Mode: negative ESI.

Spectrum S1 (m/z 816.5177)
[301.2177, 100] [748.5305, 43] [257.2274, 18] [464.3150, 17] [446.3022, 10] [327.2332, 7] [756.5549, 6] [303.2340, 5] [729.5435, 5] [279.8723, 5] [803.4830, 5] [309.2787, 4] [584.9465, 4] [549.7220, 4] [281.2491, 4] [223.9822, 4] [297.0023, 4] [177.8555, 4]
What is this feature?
No confident match or formula. Eluted at 576 s. CE 25.

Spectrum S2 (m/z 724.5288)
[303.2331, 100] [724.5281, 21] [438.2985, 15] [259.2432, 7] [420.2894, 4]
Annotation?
Ion formula C41H75NO7P-; adduct and structure open. Likely class: Glycerophospholipids. Confidence 1.00. Eluted at 564 s. CE 25.
Assigned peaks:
259.2432: C19H31-
303.2331: C20H31O2-
420.2894: C21H43NO5P-
438.2985: C21H45NO6P-
724.5281: C41H75NO7P- (precursor)

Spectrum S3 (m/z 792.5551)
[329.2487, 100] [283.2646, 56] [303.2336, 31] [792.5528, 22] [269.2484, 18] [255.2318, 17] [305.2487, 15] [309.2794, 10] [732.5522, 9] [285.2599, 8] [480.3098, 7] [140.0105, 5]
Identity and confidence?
Head-group and chain ions give phosphatidylethanolamine: PE 18:0_22:5, C45H80NO8P, [M-H]-. Chain lengths come from the fragments; sn-positions and double-bond positions are open. Eluted at 589 s. CE 25.
Assigned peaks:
269.2484: C17H33O2-
283.2646: C18H35O2-
303.2336: C20H31O2-
305.2487: C20H33O2-
309.2794: C20H37O2-
329.2487: C22H33O2-
480.3098: C23H47NO7P-
792.5528: C45H79NO8P- (precursor)

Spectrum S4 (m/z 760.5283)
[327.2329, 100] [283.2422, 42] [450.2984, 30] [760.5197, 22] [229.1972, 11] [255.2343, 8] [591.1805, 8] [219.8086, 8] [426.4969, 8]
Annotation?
C44H75NO7P-; most likely C44H76NO7P as [M-H]-. No structure assigned. Confidence 0.94. Eluted at 568 s. CE 25.
Assigned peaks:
283.2422: C21H31-
327.2329: C22H31O2-
450.2984: C22H45NO6P-
760.5197: C44H75NO7P- (precursor)

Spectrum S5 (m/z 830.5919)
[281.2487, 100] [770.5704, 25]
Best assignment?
Lipid: PC 18:1_18:1 (C44H84NO8P, [M+HCOO]-). Double-bond positions are not determined. Eluted at 574 s. CE 25.
Assigned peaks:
281.2487: C18H33O2-
770.5704: C43H81NO8P- loss of C2H4O2

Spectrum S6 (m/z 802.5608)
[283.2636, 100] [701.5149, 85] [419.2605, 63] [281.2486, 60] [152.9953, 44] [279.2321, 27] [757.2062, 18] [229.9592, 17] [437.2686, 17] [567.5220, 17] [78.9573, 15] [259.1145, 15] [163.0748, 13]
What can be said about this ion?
C43H81NO10P-; most likely C43H82NO10P as [M-H]-. No structure assigned. Likely class: Glycerophospholipids. Confidence 0.93. Eluted at 576 s. CE 25.
Assigned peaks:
152.9953: C3H6O5P-
279.2321: C18H31O2-
281.2486: C18H33O2-
283.2636: C18H35O2-
437.2686: C28H37O4-
701.5149: C42H72NO5P-•
Structure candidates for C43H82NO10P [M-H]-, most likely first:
30% CCCCCCCCC=CCCCCCCCC(=O)OC(COC(=O)CCCCCCCCCCCCCCCCC)COP(=O)(O)OCCNCC(=O)O
4% CCCCCCCCC=CCCCCCCCC(=O)OC(COC(=O)CCCCCCCCCCCCCCCCC)COP(=O)(O)OCC(NC)C(=O)O
3% PT(18:0/18:1(9Z)), CCCCCCCCC=CCCCCCCCC(=O)OC(COC(=O)CCCCCCCCCCCCCCCCC)COP(=O)(O)OC(C)C(N)C(=O)O
63% other

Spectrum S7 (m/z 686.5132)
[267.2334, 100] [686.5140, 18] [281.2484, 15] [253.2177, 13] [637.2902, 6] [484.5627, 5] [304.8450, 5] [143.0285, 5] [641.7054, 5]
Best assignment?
C38H73NO7P-; most likely C38H74NO7P as [M-H]-. No structure assigned. Likely class: Glycerophospholipids. Confidence 0.97. Eluted at 589 s. CE 25.
Assigned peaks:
253.2177: C16H29O2-
267.2334: C17H31O2-
281.2484: C18H33O2-
686.5140: C38H73NO7P- (precursor)

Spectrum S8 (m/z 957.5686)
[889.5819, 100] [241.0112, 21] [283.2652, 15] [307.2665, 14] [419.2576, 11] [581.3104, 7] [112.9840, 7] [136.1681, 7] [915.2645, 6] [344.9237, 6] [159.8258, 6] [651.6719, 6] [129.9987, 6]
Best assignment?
Lipid PI 38:2 (C47H87O13P, [M-H+HCOONa]-); chains and positions are not fixed. Another ion of the same compound would help confirm this. Confidence 0.91. Eluted at 561 s. CE 25.
Assigned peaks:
581.3104: C27H50O11P-
889.5819: C47H86O13P- loss of CHNaO2

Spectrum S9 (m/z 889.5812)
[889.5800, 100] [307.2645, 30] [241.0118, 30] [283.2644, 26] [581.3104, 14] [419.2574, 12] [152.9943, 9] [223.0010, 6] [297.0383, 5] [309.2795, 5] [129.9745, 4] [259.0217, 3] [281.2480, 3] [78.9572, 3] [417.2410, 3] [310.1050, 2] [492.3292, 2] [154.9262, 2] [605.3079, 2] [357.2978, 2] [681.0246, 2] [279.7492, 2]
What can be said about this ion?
phosphatidylinositol; PI 18:0_20:2; C47H87O13P; [M-H]-. Chain lengths come from the fragments; sn-positions and double-bond positions are open. May be an in-source fragment of S8. Eluted at 564 s. CE 25.
Assigned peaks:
223.0010: C6H8O7P-
241.0118: C6H10O8P-
259.0217: C6H12O9P-
281.2480: C18H33O2-
283.2644: C18H35O2-
297.0383: C9H14O9P-
307.2645: C20H35O2-
309.2795: C20H37O2-
417.2410: C21H38O6P-
419.2574: C21H40O6P-
581.3104: C27H50O11P-
605.3079: C29H50O11P-
889.5800: C47H86O13P- (precursor)

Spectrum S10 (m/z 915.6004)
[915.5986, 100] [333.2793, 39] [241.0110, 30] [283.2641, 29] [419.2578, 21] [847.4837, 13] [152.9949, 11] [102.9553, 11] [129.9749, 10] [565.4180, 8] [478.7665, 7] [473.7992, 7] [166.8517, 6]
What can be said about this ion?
phosphatidylinositol; PI 18:0_22:3; C49H89O13P; [M-H]-. Eluted at 585 s. CE 25.
Assigned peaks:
152.9949: C3H6O5P-
241.0110: C6H10O8P-
283.2641: C18H35O2-
333.2793: C22H37O2-
915.5986: C49H88O13P- (precursor)

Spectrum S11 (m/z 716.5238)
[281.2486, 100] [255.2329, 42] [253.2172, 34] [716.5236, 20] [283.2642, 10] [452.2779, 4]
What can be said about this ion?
phosphatidylethanolamine; PE 16:0_18:1; C39H76NO8P; [M-H]-. Eluted at 590 s. CE 25.
Assigned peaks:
253.2172: C16H29O2-
255.2329: C16H31O2-
281.2486: C18H33O2-
283.2642: C18H35O2-
452.2779: C21H43NO7P-
716.5236: C39H75NO8P- (precursor)

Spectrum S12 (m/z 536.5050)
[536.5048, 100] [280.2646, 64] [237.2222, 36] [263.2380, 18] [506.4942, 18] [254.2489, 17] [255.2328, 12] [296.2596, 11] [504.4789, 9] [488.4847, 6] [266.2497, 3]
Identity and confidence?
[M-H]- of Cer 34:1;O2, C34H67NO3; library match, given at the level the spectrum supports. Only the total of carbons and double bonds is known. Compound class: ceramide. Eluted at 574 s. CE 25.
Assigned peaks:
237.2222: C16H29O-
254.2489: C16H32NO-
255.2328: C16H31O2-
263.2380: C18H31O-
280.2646: C18H34NO-
296.2596: C18H34NO2-
488.4847: C33H62NO- loss of CH4O2
504.4789: C33H62NO2- loss of CH4O
506.4942: C33H64NO2- loss of CH2O
536.5048: C34H66NO3- (precursor)

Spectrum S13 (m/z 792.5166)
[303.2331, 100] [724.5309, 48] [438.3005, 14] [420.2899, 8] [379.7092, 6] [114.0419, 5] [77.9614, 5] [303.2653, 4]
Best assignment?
Ion formula C42H76NNaO9P-; adduct and structure open. Another ion of the same compound would help confirm this. Confidence 0.93. Eluted at 565 s. CE 25.
Assigned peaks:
303.2331: C20H31O2-
420.2899: C28H38NO2-

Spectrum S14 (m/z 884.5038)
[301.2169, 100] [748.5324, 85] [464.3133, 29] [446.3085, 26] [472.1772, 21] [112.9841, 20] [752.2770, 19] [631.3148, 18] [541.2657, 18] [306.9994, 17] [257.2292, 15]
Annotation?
No confident match or formula. Eluted at 579 s. CE 25.

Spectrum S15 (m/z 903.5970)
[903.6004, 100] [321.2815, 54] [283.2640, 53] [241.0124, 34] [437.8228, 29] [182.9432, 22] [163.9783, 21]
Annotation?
Fragments are those of a phosphatidylinositol. Mass fits PI 18:0_21:2, C48H89O13P, as [M-H]-. Chain lengths come from the fragments; sn-positions and double-bond positions are open. Eluted at 598 s. CE 25.
Assigned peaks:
241.0124: C6H10O8P-
283.2640: C18H35O2-
903.6004: C48H88O13P- (precursor)

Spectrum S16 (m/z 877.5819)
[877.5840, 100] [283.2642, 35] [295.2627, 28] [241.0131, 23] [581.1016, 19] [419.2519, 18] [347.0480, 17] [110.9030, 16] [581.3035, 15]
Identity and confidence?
Fragments are those of a phosphatidylinositol. Mass fits PI 18:0_19:1, C46H87O13P, as [M-H]-. Eluted at 583 s. CE 25.
Assigned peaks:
283.2642: C18H35O2-
877.5840: C46H86O13P- (precursor)

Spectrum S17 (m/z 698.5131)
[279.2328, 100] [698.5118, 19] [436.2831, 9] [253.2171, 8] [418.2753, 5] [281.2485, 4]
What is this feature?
C39H73NO7P-; most likely C39H74NO7P as [M-H]-. No structure assigned. Likely class: Glycerophospholipids. Confidence 0.98. Eluted at 564 s. CE 25.
Assigned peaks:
253.2171: C16H29O2-
279.2328: C18H31O2-
281.2485: C18H33O2-
436.2831: C21H43NO6P-
698.5118: C39H73NO7P- (precursor)

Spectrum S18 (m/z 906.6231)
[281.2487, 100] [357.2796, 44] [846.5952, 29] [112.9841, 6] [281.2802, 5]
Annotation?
Ion formula C51H89NO10P-; adduct and structure open. Confidence 0.99. Eluted at 566 s. CE 25.
Assigned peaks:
281.2487: C18H33O2-
357.2796: C24H37O2-

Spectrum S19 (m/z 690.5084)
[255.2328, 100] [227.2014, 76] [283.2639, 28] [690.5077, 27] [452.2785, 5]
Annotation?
Ion formula C37H73NO8P-; adduct and structure open. Likely class: Glycerophospholipids. Confidence 1.00. Eluted at 580 s. CE 25.
Assigned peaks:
227.2014: C14H27O2-
255.2328: C16H31O2-
283.2639: C18H35O2-
452.2785: C21H43NO7P-
690.5077: C37H73NO8P- (precursor)

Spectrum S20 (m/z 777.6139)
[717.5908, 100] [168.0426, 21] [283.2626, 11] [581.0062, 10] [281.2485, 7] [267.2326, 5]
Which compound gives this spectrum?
SM 36:0;O2, C41H85N2O6P, [M+HCOO]-; sphingomyelin by its class-specific fragments. Eluted at 584 s. CE 25.
Assigned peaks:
168.0426: C4H11NO4P-
267.2326: C17H31O2-
281.2485: C18H33O2-
717.5908: C40H82N2O6P- loss of C2H4O2

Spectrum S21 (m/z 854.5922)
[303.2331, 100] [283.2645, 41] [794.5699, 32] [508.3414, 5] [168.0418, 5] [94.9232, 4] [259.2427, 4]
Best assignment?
phosphatidylcholine; PC 18:0_20:4; C46H84NO8P; [M+HCOO]-. Double-bond positions are not determined. Eluted at 571 s. CE 25.
Assigned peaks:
259.2427: C19H31-
283.2645: C18H35O2-
303.2331: C20H31O2-
508.3414: C25H51NO7P-
794.5699: C45H81NO8P- loss of C2H4O2

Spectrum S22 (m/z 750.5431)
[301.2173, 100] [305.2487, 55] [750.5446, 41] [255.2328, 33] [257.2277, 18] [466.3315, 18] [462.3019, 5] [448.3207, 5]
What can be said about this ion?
Ion formula C43H77NO7P-; adduct and structure open. Likely class: Glycerophospholipids. Confidence 0.93. Eluted at 589 s. CE 25.
Assigned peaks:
255.2328: C16H31O2-
257.2277: C19H29-
301.2173: C20H29O2-
305.2487: C20H33O2-
448.3207: C23H47NO5P-
466.3315: C23H49NO6P-
750.5446: C43H77NO7P- (precursor)

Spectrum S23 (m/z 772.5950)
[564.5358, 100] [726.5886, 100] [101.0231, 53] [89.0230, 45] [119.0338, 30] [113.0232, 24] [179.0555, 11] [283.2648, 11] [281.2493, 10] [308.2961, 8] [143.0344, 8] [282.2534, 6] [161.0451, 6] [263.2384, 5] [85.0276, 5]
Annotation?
Ion formula C43H82NO10-; adduct and structure open. Likely class: Sphingolipids. Confidence 1.00. Eluted at 582 s. CE 25.
Assigned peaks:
143.0344: C6H7O4-
161.0451: C6H9O5-
179.0555: C6H11O6-
263.2384: C18H31O-
281.2493: C18H33O2-
283.2648: C18H35O2-
308.2961: C20H38NO-
564.5358: C36H70NO3-
726.5886: C42H80NO8- loss of CH2O2

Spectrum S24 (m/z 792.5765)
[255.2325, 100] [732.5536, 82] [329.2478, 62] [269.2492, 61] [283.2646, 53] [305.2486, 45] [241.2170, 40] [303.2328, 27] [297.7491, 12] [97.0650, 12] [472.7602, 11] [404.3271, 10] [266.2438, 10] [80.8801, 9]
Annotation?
Fragments are those of a phosphatidylcholine. Mass fits PC 33:0, C41H82NO8P, as [M+HCOO]-. Only the total of carbons and double bonds is known. Eluted at 602 s. CE 25.
Assigned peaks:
97.0650: C6H9O-
241.2170: C15H29O2-
255.2325: C16H31O2-
269.2492: C17H33O2-
283.2646: C18H35O2-
303.2328: C20H31O2-
305.2486: C20H33O2-
329.2478: C22H33O2-
732.5536: C40H79NO8P- loss of C2H4O2

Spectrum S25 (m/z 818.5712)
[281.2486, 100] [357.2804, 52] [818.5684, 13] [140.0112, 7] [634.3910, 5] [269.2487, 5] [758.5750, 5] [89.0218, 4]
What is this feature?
Head-group and chain ions give phosphatidylethanolamine: PE 18:1_24:5, C47H82NO8P, [M-H]-. Chain lengths come from the fragments; sn-positions and double-bond positions are open. Eluted at 583 s. CE 25.
Assigned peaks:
140.0112: C2H7NO4P-
269.2487: C17H33O2-
281.2486: C18H33O2-
357.2804: C24H37O2-
818.5684: C47H81NO8P- (precursor)

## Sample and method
Species: Homo sapiens
Mass spectrometer: Thermo Q Exactive Orbitrap
Sample: blank injection
Study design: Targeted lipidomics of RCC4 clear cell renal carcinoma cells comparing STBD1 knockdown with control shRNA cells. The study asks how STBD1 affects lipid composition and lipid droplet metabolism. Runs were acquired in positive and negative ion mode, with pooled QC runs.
This injection: material: renal cancer cells; extract: methanol-chloroform lipid extraction; genotype: control shRNA (shNC); strain: RCC4; medium: DMEM with 10% fetal bovine serum; method: negative ion mode
Study: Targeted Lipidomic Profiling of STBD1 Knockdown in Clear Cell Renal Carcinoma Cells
